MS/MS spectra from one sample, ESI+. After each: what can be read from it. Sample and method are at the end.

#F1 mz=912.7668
67.0550 94 C5H7+
69.0706 32 C5H9+
79.0550 35 C6H7+
81.0706 100 C6H9+
83.0861 22 C6H11+
91.0549 24 C7H7+
93.0704 43 C7H9+
95.0861 83 C7H11+
97.1017 14 C7H13+
105.0705 16 C8H9+
107.0857 26 C8H11+
109.1014 39 C8H13+
119.0859 18 C9H11+
121.1013 23 C9H13+
135.1170 18 C10H15+
147.1169 14 C11H15+
279.2320 15 C18H31O2+
597.4852 21
599.5040 61 C39H67O4+
613.4818 17
615.4991 98 C39H67O5+
877.7160 14
Result: Tentative composition C57H102NO7+. Observed at 16.9 min.

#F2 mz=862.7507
67.0550 71 C5H7+
69.0707 39 C5H9+
71.0863 47 C5H11+
81.0706 100 C6H9+
83.0862 41 C6H11+
85.1019 23 C6H13+
95.0860 94 C7H11+
97.1017 27 C7H13+
109.1015 47 C8H13+
116.9683 29
121.1017 32 C9H13+
123.1170 26 C9H15+
135.1169 24 C10H15+
184.0733 49 C9H12O4+•
195.0363 45
547.4738 28 C35H63O4+
549.4908 23 C35H65O4+
563.4662 56
565.4846 61 C35H65O5+
575.5027 63
577.5213 33 C37H69O4+
589.4831 58 C37H65O5+
Result: Precursor ion composition C53H100NO7+; no structure assigned. Observed at 17.2 min.

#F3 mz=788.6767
57.0708 7 C4H9+
67.0550 20 C5H7+
69.0706 10 C5H9+
71.0862 7 C5H11+
79.0549 9 C6H7+
81.0705 28 C6H9+
83.0861 10 C6H11+
86.0970 18 C5H12N+
93.0704 10 C7H9+
95.0860 26 C7H11+
107.0859 8 C8H11+
109.1015 11 C8H13+
121.1014 10 C9H13+
125.0000 9
184.0733 100 C9H12O4+•
185.0768 8
491.4092 20
493.4248 12
517.4258 11 C33H57O4+
519.4399 7
571.4713 9
573.4883 10 C37H65O4+
Result: The ion is best explained as C49H90NO6+. Observed at 17.2 min.

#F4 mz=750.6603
57.0707 49 C4H9+
67.0550 49 C5H7+
69.0707 66 C5H9+
71.0862 38 C5H11+
79.0548 23 C6H7+
81.0705 81 C6H9+
83.0861 44 C6H11+
85.1018 24 C6H13+
93.0704 32 C7H9+
95.0860 100 C7H11+
97.1015 27 C7H13+
109.1015 45 C8H13+
121.1015 49 C9H13+
123.1172 30 C9H15+
135.1172 36 C10H15+
159.1168 27 C12H15+
269.2471 36
367.3355 40
479.4093 67
493.4248 40
507.4416 58 C32H59O4+
508.4694 29
Result: Ion formula C46H88NO6+; adduct and structure open. Class: Glycerolipids. Observed at 17.4 min.

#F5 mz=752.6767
57.0708 60 C4H9+
67.0549 56 C5H7+
69.0706 45 C5H9+
71.0863 65 C5H11+
81.0705 88 C6H9+
83.0861 37 C6H11+
85.1018 47 C6H13+
93.0704 31 C7H9+
95.0860 100 C7H11+
109.1016 56 C8H13+
121.1012 38 C9H13+
123.1171 27 C9H15+
135.1166 28 C10H15+
361.2728 41
369.3525 27 C27H45+
481.4261 75 C30H57O4+
493.4260 57 C31H57O4+
495.4393 40
507.4406 72
509.4552 50
521.4551 28
535.4734 28 C34H63O4+
Result: Ion formula C46H90NO6+; adduct and structure open. Class: Glycerolipids. Observed at 17.8 min.

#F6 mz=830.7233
67.0550 96 C5H7+
69.0706 55 C5H9+
71.0862 26 C5H11+
79.0549 31 C6H7+
81.0705 100 C6H9+
83.0862 33 C6H11+
92.0233 27
93.0704 38 C7H9+
95.0861 96 C7H11+
97.1016 31 C7H13+
109.1015 46 C8H13+
116.9683 30
121.1014 56 C9H13+
123.1168 33 C9H15+
135.1169 39 C10H15+
184.0733 56 C9H12O4+•
195.0357 30
533.4574 40 C34H61O4+
535.4706 27
550.5573 30 C36H72NO2+
559.4734 31 C36H63O4+
573.4880 59 C37H65O4+
Result: The ion is best explained as C52H96NO6+. Observed at 17.9 min.

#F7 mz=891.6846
67.0549 7 C5H7+
69.0708 7 C5H9+
71.0864 4 C5H11+
79.0550 2 C6H7+
81.0705 11 C6H9+
83.0862 5 C6H11+
85.1020 1 C6H13+
93.0705 6 C7H9+
95.0860 14 C7H11+
97.1018 4 C7H13+
99.0709 2
99.0775 4
109.1016 6 C8H13+
121.1020 2 C9H13+
573.4877 6
576.5181 4
577.5128 7 C39H70K+
578.5173 10
579.5255 11
823.6741 2
874.7394 2
891.6832 100 precursor
Result: Tentative composition C55H96KO6+. Observed at 17.9 min.

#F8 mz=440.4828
57.0708 6 C4H9+
58.0660 25 C3H8N+
71.0863 6 C5H11+
72.0815 4 C4H10N+
85.1018 3
87.0446 4
114.1279 8 C7H16N+
268.2998 3
272.2948 8
282.3156 96 C19H40N+
283.3191 7
286.3105 12
300.3255 4
352.3937 37
353.3987 3
370.4045 3
384.4199 12
440.4828 100 precursor
Result: Ion formula C29H62NO+; adduct and structure open. Observed at 18.2 min.

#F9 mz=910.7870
67.0550 52 C5H7+
69.0706 32 C5H9+
74.0607 13
79.0549 21 C6H7+
81.0705 70 C6H9+
83.0861 24 C6H11+
91.0548 16 C7H7+
93.0704 32 C7H9+
95.0860 62 C7H11+
97.1018 16 C7H13+
107.0859 20 C8H11+
109.1015 30 C8H13+
121.1013 23 C9H13+
135.1168 16 C10H15+
262.2527 17
587.5045 18 C38H67O4+
597.4905 13 C39H65O4+
612.5116 100 C40H68O4+•
613.5181 52
615.5356 16 C40H71O4+
625.5186 19
893.7633 13 C58H101O6+
Result: Ion formula C58H104NO6+; adduct and structure open. Class: Glycerolipids. Observed at 18.2 min.

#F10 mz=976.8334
69.0706 39 C5H9+
79.0550 53 C6H7+
81.0705 100 C6H9+
83.0862 36 C6H11+
91.0549 56 C7H7+
93.0704 72 C7H9+
95.0861 84 C7H11+
105.0704 35 C8H9+
107.0859 35 C8H11+
109.1017 43 C8H13+
117.0703 22 C9H9+
119.0859 29 C9H11+
121.1014 40 C9H13+
131.0855 23 C10H11+
133.1014 33 C10H13+
135.1172 27 C10H15+
145.1012 21 C11H13+
601.5185 55
677.5519 53 C45H73O4+
679.5644 44
959.8052 30
976.8263 25 precursor
Result: [M+NH4]+ of TG 60:8, C63H106O6 (rule-based lipid annotation). Observed at 18.5 min.

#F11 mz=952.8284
67.0550 85 C5H7+
69.0455 27
69.0707 39 C5H9+
79.0549 41 C6H7+
81.0705 100 C6H9+
83.0861 45 C6H11+
91.0548 35 C7H7+
93.0704 51 C7H9+
95.0860 99 C7H11+
97.1016 26 C7H13+
105.0704 25 C8H9+
107.0860 33 C8H11+
109.1016 44 C8H13+
121.1014 43 C9H13+
123.1170 25 C9H15+
133.1013 22 C10H13+
135.1171 27 C10H15+
603.5349 25 C39H71O4+
629.5477 21
653.5512 57 C43H73O4+
655.5651 43
935.8067 25 C61H107O6+
Result: Tentative composition C61H110NO6+. Observed at 18.6 min.

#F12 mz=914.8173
67.0550 64 C5H7+
69.0706 43 C5H9+
79.0549 21 C6H7+
81.0705 77 C6H9+
83.0862 41 C6H11+
93.0704 29 C7H9+
95.0860 82 C7H11+
97.1017 28 C7H13+
107.0860 17 C8H11+
109.1016 37 C8H13+
121.1014 26 C9H13+
123.1171 19 C9H15+
135.1170 21 C10H15+
264.2685 29
265.2746 13
589.5183 14
601.5189 57
615.5342 100
616.5298 36
617.5502 71
627.5334 13
914.8153 15 precursor
Result: Level 3: TG 55:4 | C58H104O6 | [M+NH4]+. Only the total of carbons and double bonds is known. Observed at 18.7 min.

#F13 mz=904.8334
67.0550 73 C5H7+
69.0707 56 C5H9+
71.0863 32 C5H11+
79.0550 29 C6H7+
81.0706 88 C6H9+
83.0861 48 C6H11+
85.1019 28 C6H13+
93.0706 34 C7H9+
95.0861 100 C7H11+
97.1018 33 C7H13+
100.1127 34
109.1015 55 C8H13+
121.1016 33 C9H13+
135.1172 26 C10H15+
264.2678 53
601.5220 30
602.5229 45
603.5298 50
604.5360 81
605.5450 42
606.5511 32
886.8510 31
Result: Ion formula C57H110NO6+; adduct and structure open. Class: Glycerolipids. Observed at 18.8 min.

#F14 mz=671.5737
69.0706 1 C5H9+
81.0705 2 C6H9+
83.0862 1 C6H11+
95.0860 3 C7H11+
97.1016 1 C7H13+
107.0860 1 C8H11+
109.1017 2 C8H13+
119.0862 1 C9H11+
121.1017 1 C9H13+
133.1013 1 C10H13+
135.1171 1 C10H15+
147.1172 2 C11H15+
149.1326 1 C11H17+
161.1327 2 C12H17+
175.1485 1 C13H19+
303.2296 10 C18H32NaO2+
369.3509 1
370.3564 1
371.3606 1
671.5733 100 precursor
Result: C45H76NaO2+; most likely C45H76O2 as [M+Na]+. No structure assigned. Class: Steroids and steroid derivatives. Observed at 19.1 min.

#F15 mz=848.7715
59.0612 25
60.0816 18
67.0550 51 C5H7+
69.0706 58 C5H9+
71.0863 68 C5H11+
79.0549 22 C6H7+
81.0705 100 C6H9+
83.0861 66 C6H11+
85.1016 37 C6H13+
92.0200 18
93.0705 16 C7H9+
95.0861 85 C7H11+
97.1017 39 C7H13+
109.1016 39 C8H13+
121.1017 33 C9H13+
123.1172 16 C9H15+
135.1169 22 C10H15+
549.4868 77
551.5062 30 C35H67O4+
575.5042 88 C37H67O4+
576.5052 14
577.5161 70
Result: Ion formula C53H102NO6+; adduct and structure open. Class: Glycerolipids. Observed at 19.3 min.

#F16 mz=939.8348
67.0549 4 C5H7+
69.0706 5 C5H9+
71.0862 4 C5H11+
81.0705 7 C6H9+
83.0860 4 C6H11+
85.1015 4 C6H13+
95.0860 17 C7H11+
95.8935 3
97.1019 3 C7H13+
109.1020 4 C8H13+
175.9829 3
414.3850 3
420.0420 4
484.0554 3
693.8835 4
939.8356 100 precursor
Result: Tentative composition C59H112NaO6+. Observed at 19.8 min.

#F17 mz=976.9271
69.0706 48 C5H9+
71.0863 49 C5H11+
81.0705 69 C6H9+
83.0862 54 C6H11+
85.1017 37 C6H13+
95.0860 100 C7H11+
97.1017 47 C7H13+
109.1014 53 C8H13+
111.1171 20 C8H15+
121.1016 17 C9H13+
123.1170 24 C9H15+
549.4874 18
563.5009 20
577.5184 41
677.6426 78
678.6504 15
689.6398 27
691.6537 17
703.6575 77
705.6719 32
717.6748 37
976.9147 15
Result: Tentative composition C62H122NO6+. Observed at 20.1 min.

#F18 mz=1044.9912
79.0549 9 C6H7+
81.0705 67 C6H9+
83.0862 44 C6H11+
85.1016 29 C6H13+
93.0703 7 C7H9+
95.0860 68 C7H11+
97.1017 37 C7H13+
109.1014 29 C8H13+
121.1012 30 C9H13+
123.1169 25 C9H15+
135.1167 21 C10H15+
137.1324 9 C10H17+
549.4861 55
577.5127 8
745.7114 44 C49H93O4+
759.7196 11
771.7188 63
772.7268 10
773.7386 100 C51H97O4+
774.7383 9 C50H96NO4+
799.7449 18 C52H97NO4+•
1044.9884 11 precursor
Result: C67H130NO6+; most likely C67H126O6 as [M+NH4]+. No structure assigned. Class: Glycerolipids. Observed at 20.5 min.

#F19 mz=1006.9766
71.0863 66 C5H11+
81.0706 56 C6H9+
83.0862 46 C6H11+
85.1019 51 C6H13+
92.0224 18
95.0860 75 C7H11+
97.1019 26 C7H13+
109.1018 48 C8H13+
123.1171 13 C9H15+
137.1324 10 C10H17+
537.4896 10
565.5209 24 C36H69O4+
579.5356 26 C37H71O4+
607.5668 21 C39H75O4+
621.5804 24
677.6406 11
705.6711 34
719.6885 31
733.7056 100
747.7177 35
748.7189 10
761.7369 10
Result: Lipid: TG 61:0 (C64H124O6, [M+NH4]+). Observed at 20.6 min.

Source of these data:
Sample origin: Homo sapiens
Instrument: Q-Exactive MS
Study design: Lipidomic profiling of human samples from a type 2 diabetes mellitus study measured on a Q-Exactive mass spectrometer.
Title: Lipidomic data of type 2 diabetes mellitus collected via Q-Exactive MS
Keywords: metabolomics
